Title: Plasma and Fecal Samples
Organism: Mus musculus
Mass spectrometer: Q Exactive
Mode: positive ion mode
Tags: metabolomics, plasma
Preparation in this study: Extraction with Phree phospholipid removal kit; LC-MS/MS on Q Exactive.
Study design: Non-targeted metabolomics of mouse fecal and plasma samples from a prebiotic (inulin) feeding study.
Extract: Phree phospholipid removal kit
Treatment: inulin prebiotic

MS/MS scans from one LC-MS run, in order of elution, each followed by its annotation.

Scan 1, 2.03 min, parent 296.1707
99.081 100 (C6H11O+); 85.029 84 (C4H5O2+); 81.071 81 (C6H9+); 145.050 49 (C6H9O4+); 127.039 31 (C6H7O3+); 97.029 21 (C5H5O2+); 150.078 16; 278.150 11; 163.060 11 (C6H11O5+); 279.144 9 (C12H23O7+)
-> Ion C12H26NO7+, likely [M+NH4]+ of C12H22O7; structure open. Likely class: Organooxygen compounds.
Candidates for C12H22O7 [M+NH4]+, with the chance of each: OCC1OC(OC2CCC(O)CC2)C(O)C(O)C1O: 6%; OCC1OC(OC2CCCCC2O)C(O)C(O)C1O (in silico): 4%; other: 90%

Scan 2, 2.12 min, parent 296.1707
99.081 100 (C6H11O+); 85.029 82 (C4H5O2+); 81.071 77 (C6H9+); 145.050 51 (C6H9O4+); 127.039 32 (C6H7O3+); 97.029 21 (C5H5O2+); 150.078 20; 163.060 12 (C6H11O5+); 279.144 10 (C12H23O7+); 109.029 8 (C6H5O2+)
-> Ion C12H26NO7+, likely [M+NH4]+ of C12H22O7; structure open. Likely class: Organooxygen compounds.
Candidates for C12H22O7 [M+NH4]+, with the chance of each: OCC1OC(OC2CCC(O)CC2)C(O)C(O)C1O: 6%; OCC1OC(OC2CCCCC2O)C(O)C(O)C1O (in silico): 4%; other: 90%

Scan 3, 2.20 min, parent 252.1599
252.160 100 (precursor); 234.149 21 (C14H20NO2+); 161.060 21; 234.113 18; 235.144 13; 193.086 9 (C11H13O3+); 112.076 7 (C6H10NO+); 123.081 6 (C8H11O+); 133.065 6 (C9H9O+); 136.062 6
-> Ion formula C14H22NO3+; adduct and structure open.

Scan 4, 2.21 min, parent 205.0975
188.071 100 (C11H10NO2+); 146.060 73 (C9H8NO+); 144.081 12 (C10H10N+); 118.065 9 (C8H8N+); 159.092 8 (C10H11N2+); 170.060 4 (C11H8NO+); 132.081 4 (C9H10N+)
-> [M+H]+, C11H12N2O2, NC(Cc1c[nH]c2ccccc12)C(=O)O, Tryptophan [level 2] The spectrum does not separate it from O=C(O)CNCc1c[nH]c2ccccc12. Compound class: Organoheterocyclic compounds / Indoles and derivatives.

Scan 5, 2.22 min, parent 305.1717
100.076 100 (C5H10NO+); 146.081 76 (C6H12NO3+); 259.165 38 (C12H23N2O4+); 305.173 21 (precursor); 132.102 11; 116.071 10; 287.161 10 (C13H23N2O5+); 86.097 8; 84.081 6 (C5H10N+); 82.066 5 (C5H8N+)
-> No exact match. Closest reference: a known compound, CC(NC(C(=O)O)C(C)O)C(=O)O ([M+H]+ 192.0866), shifted by +113.0841 (+C6H11NO). (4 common, 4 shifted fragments) So [M+H]+ of C13H24N2O6. Treat the relationship as a lead only.

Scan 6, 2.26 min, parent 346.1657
346.165 100 (precursor); 285.136 27 (C17H19NO3+•); 246.113 14 (C14H16NO3+); 186.092 7 (C12H12NO+); 101.060 6 (C5H9O2+); 284.128 5 (C17H18NO3+); 185.084 4 (C12H11NO+•); 286.144 3 (C17H20NO3+); 168.081 1 (C12H10N+); 184.076 1
-> The ion is best explained as C19H24NO5+.

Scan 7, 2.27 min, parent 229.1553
116.071 100 (C5H10NO2+); 86.097 50 (C5H12N+); 229.155 15 (precursor)
-> Ion C11H21N2O3+, likely [M+H]+ of C11H20N2O3; structure open. Likely class: Carboxylic acids and derivatives.
Candidates for C11H20N2O3 [M+H]+, with the chance of each: Leucylproline, CC(C)CC(N)C(=O)N1CCCC1C(=O)O: 13%; H-Ile-Pro-OH, CCC(C)C(N)C(=O)N1CCCC1C(=O)O: 11%; other: 76%

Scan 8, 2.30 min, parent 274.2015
274.201 100 (precursor); 238.180 16 (C14H24NO2+); 256.191 14 (C14H26NO3+); 171.102 4 (C9H15O3+); 111.081 4 (C7H11O+); 86.097 3 (C5H12N+); 126.022 2; 220.170 2 (C14H22NO+); 212.165 2 (C12H22NO2+); 192.138 2 (C12H18NO+)
-> Ion C14H28NO4+, likely [M+H]+ of C14H27NO4; structure open.

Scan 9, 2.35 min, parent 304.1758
304.176 100 (precursor); 85.029 53 (C4H5O2+); 125.060 46 (C7H9O2+); 143.071 33 (C7H11O3+); 227.092 19 (C11H15O5+); 130.050 19 (C5H8NO3+); 245.102 17 (C11H17O6+); 107.050 16 (C7H7O+); 161.081 11 (C7H13O4+); 115.076 7 (C6H11O2+)
-> Lipid: CAR 7:1;O2 (C14H25NO6, [M+H]+). Only the carbons, unsaturation and extra oxygens of the chain are known.

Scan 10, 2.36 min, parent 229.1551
116.071 100 (C5H10NO2+); 86.097 49 (C5H12N+); 229.155 15 (precursor); 158.118 14 (C8H16NO2+)
-> Ion C11H21N2O3+, likely [M+H]+ of C11H20N2O3; structure open. Likely class: Carboxylic acids and derivatives.
Candidates for C11H20N2O3 [M+H]+, with the chance of each: Leucylproline, CC(C)CC(N)C(=O)N1CCCC1C(=O)O: 13%; H-Ile-Pro-OH, CCC(C)C(N)C(=O)N1CCCC1C(=O)O: 11%; other: 76%

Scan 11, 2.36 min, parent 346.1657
346.165 100 (precursor); 285.136 25 (C17H19NO3+•); 246.113 13 (C14H16NO3+); 186.092 7 (C12H12NO+); 101.060 5 (C5H9O2+); 284.128 5 (C17H18NO3+); 185.084 4 (C12H11NO+•); 286.144 3 (C17H20NO3+); 168.081 1 (C12H10N+); 83.050 1 (C5H7O+)
-> The ion is best explained as C19H24NO5+.

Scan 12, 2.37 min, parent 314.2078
314.208 100 (precursor); 110.072 38 (C5H8N3+); 268.202 31 (C14H26N3O2+); 156.077 16 (C6H10N3O2+); 95.061 7 (C5H7N2+); 112.087 5 (C5H10N3+); 270.218 3 (C14H28N3O2+); 116.071 3; 269.186 2; 253.191 2
-> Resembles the [M+H]+ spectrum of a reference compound (CCCCCCCC(C)NC(Cc1cnc[nH]1)C(=O)O, m/z 282.2176); the precursor differs by +O2. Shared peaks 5, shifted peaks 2. Likely C15H27N3O4, observed as [M+H]+. Suggests two more oxygens.

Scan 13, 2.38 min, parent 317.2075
84.081 100 (C5H10N+); 128.071 78 (C6H10NO2+); 130.087 60 (C6H12NO2+); 203.103 47 (C8H15N2O4+); 317.207 43 (precursor); 142.086 28 (C7H12NO2+); 98.097 21 (C6H12N+); 82.066 12 (C5H8N+); 186.076 6 (C8H12NO4+); 147.113 6 (C6H15N2O2+)
-> Ion C15H29N2O5+, likely [M+H]+ of C15H28N2O5; structure open. Likely class: Carboxylic acids and derivatives.

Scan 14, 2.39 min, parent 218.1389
158.118 100 (C8H16NO2+); 154.086 51 (C8H12NO2+); 172.097 41 (C8H14NO3+); 218.139 39 (precursor); 101.024 37 (C4H5O3+); 200.129 28 (C10H18NO3+); 140.107 24 (C8H14NO+); 200.091 23; 118.087 21 (C5H12NO2+); 154.123 18 (C9H16NO+)
-> Ion formula C10H20NO4+; adduct and structure open.

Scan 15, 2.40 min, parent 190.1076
137.060 100 (C8H9O2+); 173.081 99 (C8H13O4+); 155.070 41 (C8H11O3+); 109.065 19 (C7H9O+); 127.076 16 (C7H11O2+); 81.071 12 (C6H9+); 111.045 10 (C6H7O2+)
-> Ion formula C8H16NO4+; adduct and structure open.

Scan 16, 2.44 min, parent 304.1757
304.176 100 (precursor); 85.029 58 (C4H5O2+); 143.070 48 (C7H11O3+); 125.060 41 (C7H9O2+); 245.102 22 (C11H17O6+); 161.081 18 (C7H13O4+); 227.092 12 (C11H15O5+); 107.050 8 (C7H7O+); 144.102 6 (C7H14NO2+); 97.065 5 (C6H9O+)
-> Fragments are those of a acylcarnitine. Mass fits CAR 7:1;O2, C14H25NO6, as [M+H]+.

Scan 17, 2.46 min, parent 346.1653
346.165 100 (precursor); 285.136 26 (C17H19NO3+•); 246.113 13 (C14H16NO3+); 186.092 7 (C12H12NO+); 101.060 5 (C5H9O2+); 284.128 5 (C17H18NO3+); 185.084 4 (C12H11NO+•); 286.144 3 (C17H20NO3+); 168.081 1 (C12H10N+); 83.050 1
-> Level 4: C19H24NO5+.

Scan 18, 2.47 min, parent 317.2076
84.081 100 (C5H10N+); 128.071 75 (C6H10NO2+); 130.087 58 (C6H12NO2+); 203.103 44 (C8H15N2O4+); 317.207 44 (precursor); 142.087 27 (C7H12NO2+); 98.097 19 (C6H12N+); 82.066 11 (C5H8N+); 299.197 8 (C15H27N2O4+); 186.076 6 (C8H12NO4+)
-> Ion C15H29N2O5+, likely [M+H]+ of C15H28N2O5; structure open. Likely class: Carboxylic acids and derivatives.

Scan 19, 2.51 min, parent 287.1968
287.197 100 (precursor); 182.154 58 (C11H20NO+); 84.081 37 (C5H10N+); 130.087 25 (C6H12NO2+); 227.176 24 (C12H23N2O2+); 245.186 15 (C12H25N2O3+); 126.092 6 (C7H12NO+); 181.170 4; 172.097 3 (C8H14NO3+); 189.124 3
-> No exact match. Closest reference: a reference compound, CCCNCCCCC(NC(C)=O)C(=O)O ([M+H]+ 231.1703), shifted by +56.0262 (+C3H4O). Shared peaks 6, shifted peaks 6. So [M+H]+ of C14H26N2O4. The formula is firmer than the structure.

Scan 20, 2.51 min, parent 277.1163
277.116 100 (precursor); 189.100 36 (C9H14N2NaO+); 190.084 12 (C9H13NNaO2+); 254.034 7; 236.023 6; 210.044 5; 235.105 5 (C10H16N2NaO3+); 206.118 5 (C12H16NO2+); 188.071 4 (C11H10NO2+); 192.033 3
-> Ion C12H18N2NaO4+, likely [M+Na]+ of C12H18N2O4; structure open. Likely class: Carboxylic acids and derivatives.

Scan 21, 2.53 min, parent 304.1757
304.176 100 (precursor); 85.029 59 (C4H5O2+); 143.070 49 (C7H11O3+); 125.060 48 (C7H9O2+); 245.102 24 (C11H17O6+); 161.081 14 (C7H13O4+); 227.092 13 (C11H15O5+); 107.050 7 (C7H7O+); 144.102 6 (C7H14NO2+); 97.065 5 (C6H9O+)
-> Lipid: CAR 7:1;O2 (C14H25NO6, [M+H]+). Only the carbons, unsaturation and extra oxygens of the chain are known.

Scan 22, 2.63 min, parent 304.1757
304.175 100 (precursor); 85.029 66 (C4H5O2+); 143.070 56 (C7H11O3+); 125.060 53 (C7H9O2+); 245.102 25 (C11H17O6+); 161.081 13 (C7H13O4+); 227.091 9 (C11H15O5+); 144.102 6 (C7H14NO2+); 97.065 5 (C6H9O+); 79.055 3 (C6H7+)
-> Level 3: CAR 7:1;O2 | C14H25NO6 | [M+H]+. The places of the oxygens and of any double bond are not determined.

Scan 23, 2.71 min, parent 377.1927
218.103 100 (C9H16NO5+); 331.187 27 (C15H27N2O6+); 117.055 26 (C5H9O3+); 377.193 17 (precursor); 188.092 14 (C8H14NO4+); 200.092 12 (C9H14NO4+); 130.050 11 (C5H8NO3+); 86.097 11 (C5H12N+); 99.045 10 (C5H7O2+); 233.150 8 (C10H21N2O4+)
-> Ion C16H29N2O8+, likely [M+H]+ of C16H28N2O8; structure open. Likely class: Carboxylic acids and derivatives.

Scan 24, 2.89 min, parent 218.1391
200.128 100 (C10H18NO3+); 182.118 72 (C10H16NO2+); 83.086 10 (C6H11+); 76.040 10 (C2H6NO2+); 183.102 8 (C10H15O3+); 145.084 7; 125.096 7 (C8H13O+); 97.102 7 (C7H13+); 111.081 5 (C7H11O+); 154.123 4 (C9H16NO+)
-> Ion formula C10H20NO4+; adduct and structure open.

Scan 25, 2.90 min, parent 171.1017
153.091 100 (C9H13O2+); 107.086 99 (C8H11+); 125.096 86 (C8H13O+); 79.055 56 (C6H7+); 99.044 50 (C5H7O2+); 93.070 48 (C7H9+); 135.081 46 (C9H11O+); 111.044 42 (C6H7O2+); 97.065 36 (C6H9O+); 101.024 18 (C4H5O3+)
-> Ion C9H15O3+, likely [M+H]+ of C9H14O3; structure open.

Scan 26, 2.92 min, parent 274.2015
274.201 100 (precursor); 256.191 24 (C14H26NO3+); 238.180 19 (C14H24NO2+); 154.086 7; 130.123 5 (C7H16NO+); 81.071 4 (C6H9+); 220.170 4 (C14H22NO+); 197.117 3 (C11H17O3+); 136.076 3 (C8H10NO+); 102.055 3 (C4H8NO2+)
-> Ion C14H28NO4+, likely [M+H]+ of C14H27NO4; structure open.

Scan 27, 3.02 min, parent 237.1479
121.065 100 (C8H9O+); 103.039 75 (C4H7O3+); 135.081 69 (C9H11O+); 173.063 61; 93.070 38 (C7H9+); 107.086 34 (C8H11+); 163.076 34 (C10H11O2+); 79.055 32 (C6H7+); 201.128 29 (C14H17O+); 219.140 28 (C14H19O2+)
-> Ion formula C14H21O3+; adduct and structure open.

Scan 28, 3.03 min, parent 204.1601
186.149 100 (C10H20NO2+); 204.160 84 (precursor); 126.128 80 (C8H16N+); 168.138 57 (C10H18NO+); 140.144 47 (C9H18N+); 86.097 42 (C5H12N+); 144.138 39 (C8H18NO+); 158.154 37 (C9H20NO+); 102.055 27 (C4H8NO2+); 143.126 20
-> Ion C10H22NO3+, likely [M+H]+ of C10H21NO3; structure open. Likely class: Carboxylic acids and derivatives.
Candidates for C10H21NO3 [M+H]+, with the chance of each: 2-(2-hydroxybutylamino)-4-methylpentanoic acid, CCC(O)CNC(CC(C)C)C(=O)O: 7%; 2-(3-hydroxybutan-2-ylamino)-4-methylpentanoic acid, CC(C)CC(NC(C)C(C)O)C(=O)O: 6%; other: 87%

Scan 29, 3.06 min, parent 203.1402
142.123 100 (C8H16NO+); 203.140 76 (precursor); 125.096 57 (C8H13O+); 85.040 50 (C3H5N2O+); 89.035 48 (C2H5N2O2+); 107.086 37 (C8H11+); 185.129 18 (C9H17N2O2+); 124.112 18 (C8H14N+); 83.050 16 (C5H7O+); 79.055 16 (C6H7+)
-> Ion formula C9H19N2O3+; adduct and structure open.

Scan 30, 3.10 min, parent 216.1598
198.149 100 (C11H20NO2+); 216.160 96 (precursor); 180.138 46 (C11H18NO+); 95.086 9 (C7H11+); 135.117 9 (C10H15+); 84.045 8 (C4H6NO+); 98.061 8 (C5H8NO+); 152.143 7 (C10H18N+); 99.081 7 (C6H11O+); 162.128 7 (C11H16N+)
-> Ion formula C11H22NO3+; adduct and structure open.

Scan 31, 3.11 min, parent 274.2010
274.201 100 (precursor); 256.191 24 (C14H26NO3+); 238.180 15 (C14H24NO2+); 154.086 6; 155.143 6 (C10H19O+); 220.170 4 (C14H22NO+); 144.102 4 (C7H14NO2+); 97.102 4 (C7H13+); 215.147 3; 136.076 3 (C8H10NO+)
-> Ion C14H28NO4+, likely [M+H]+ of C14H27NO4; structure open.

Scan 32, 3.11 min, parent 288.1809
174.076 100 (C7H12NO4+); 288.181 71 (precursor); 156.066 36 (C7H10NO3+); 114.055 15 (C5H8NO2+); 88.040 15 (C3H6NO2+); 96.045 10 (C5H6NO+); 144.066 8 (C6H10NO3+); 130.050 7 (C5H8NO3+); 270.171 6 (C14H24NO4+); 112.076 6 (C6H10NO+)
-> Ion C14H26NO5+, likely [M+H]+ of C14H25NO5; structure open. Likely class: Carboxylic acids and derivatives.

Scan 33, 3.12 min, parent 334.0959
162.022 100 (C5H8NO3S+); 122.027 41 (C3H8NO2S+); 130.050 29 (C5H8NO3+); 164.038 23 (C5H10NO3S+); 116.017 17 (C4H6NOS+); 107.050 13 (C7H7O+); 228.069 11 (C10H14NO3S+); 146.027 10 (C5H8NO2S+); 135.044 10 (C8H7O2+); 288.090 10 (C12H18NO5S+)
-> Ion C13H20NO7S+, likely [M+H]+ of C13H19NO7S; structure open. Likely class: Carboxylic acids and derivatives.

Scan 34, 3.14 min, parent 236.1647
236.165 100 (precursor); 136.112 58 (C9H14N+); 101.060 22 (C5H9O2+); 83.050 5 (C5H7O+)
-> Ion formula C14H22NO2+; adduct and structure open.

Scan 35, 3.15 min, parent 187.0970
123.081 100 (C8H11O+); 137.060 75 (C8H9O2+); 109.065 41 (C7H9O+); 151.076 37 (C9H11O2+); 95.086 32 (C7H11+); 81.071 28 (C6H9+); 169.086 17 (C9H13O3+); 141.091 12 (C8H13O2+); 105.070 12 (C8H9+); 79.055 11 (C6H7+)
-> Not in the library, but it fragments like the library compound (CC=CC(CC(=O)O)CC(=O)O) offset by +14.0157 = +CH2. 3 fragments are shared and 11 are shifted. That gives C9H14O4 ([M+H]+). The scaffold is a hypothesis.

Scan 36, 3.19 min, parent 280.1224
120.012 100 (C3H6NO2S+); 244.100 21 (C11H18NO3S+); 95.086 20 (C7H11+); 216.105 14 (C10H18NO2S+); 280.119 13 (precursor); 262.111 13 (C11H20NO4S+); 263.095 8 (C11H19O5S+); 123.081 5 (C8H11O+); 141.091 5 (C8H13O2+); 217.089 5 (C10H17O3S+)
-> Ion C11H22NO5S+, likely [M+H]+ of C11H21NO5S; structure open. Likely class: Carboxylic acids and derivatives.
Candidates for C11H21NO5S [M+H]+, with the chance of each: CCCCCC(O)C(SCC(N)C(=O)O)C(=O)O (in silico): 15%; other: 85%

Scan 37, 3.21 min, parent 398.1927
398.192 100 (precursor); 352.187 73 (C17H26N3O5+); 334.176 19 (C17H24N3O4+); 316.166 16 (C17H22N3O3+); 317.150 4 (C17H21N2O4+); 110.072 4 (C5H8N3+); 319.165 3 (C17H23N2O4+); 337.176 3; 380.182 3; 318.181 2
-> Best ion formula, uncertain: C18H28N3O7+.

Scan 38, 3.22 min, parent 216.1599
102.055 100 (C4H8NO2+); 216.160 35 (precursor); 198.149 29 (C11H20NO2+); 152.144 6 (C10H18N+); 180.138 6 (C11H18NO+); 181.122 5 (C11H17O2+); 99.081 5 (C6H11O+); 95.086 5 (C7H11+); 170.154 5 (C10H20NO+); 135.117 5 (C10H15+)
-> Ion formula C11H22NO3+; adduct and structure open.
